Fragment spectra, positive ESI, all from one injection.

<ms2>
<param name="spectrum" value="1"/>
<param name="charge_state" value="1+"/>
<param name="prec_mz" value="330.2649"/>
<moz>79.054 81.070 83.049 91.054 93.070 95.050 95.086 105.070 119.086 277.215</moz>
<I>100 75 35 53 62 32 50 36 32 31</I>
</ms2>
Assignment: Likely formula C18H32O4 ([M+NH4]+, ion C18H36NO4+). RT = 3.2 min.
Peak assignments: 277.215: C18H29O2+ (loss of 2 H2O + NH3); 119.086: C9H11+; 105.070: C8H9+; 95.086: C7H11+; 93.070: C7H9+; 91.054: C7H7+; 83.049: C5H7O+; 81.070: C6H9+; 79.054: C6H7+

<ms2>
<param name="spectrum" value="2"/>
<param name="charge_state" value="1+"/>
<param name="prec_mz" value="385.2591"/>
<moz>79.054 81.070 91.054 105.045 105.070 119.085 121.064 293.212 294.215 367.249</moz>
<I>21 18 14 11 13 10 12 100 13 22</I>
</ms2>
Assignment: Likely formula C21H36O6 ([M+H]+, ion C21H37O6+). RT = 3.2 min.
Peak assignments: 367.249: C21H35O5+ (loss of H2O); 293.212: C18H29O3+ (loss of C3H8O3); 121.064: C8H9O+; 119.085: C9H11+; 105.070: C8H9+; 91.054: C7H7+; 81.070: C6H9+; 79.054: C6H7+

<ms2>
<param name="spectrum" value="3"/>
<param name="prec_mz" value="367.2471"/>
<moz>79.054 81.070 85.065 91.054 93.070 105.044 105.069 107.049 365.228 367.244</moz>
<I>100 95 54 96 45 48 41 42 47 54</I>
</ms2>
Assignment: No confident match or formula. RT = 3.2 min

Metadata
Sample origin: Mus musculus
Acquired on: maXis
Material: heart tissue
Health: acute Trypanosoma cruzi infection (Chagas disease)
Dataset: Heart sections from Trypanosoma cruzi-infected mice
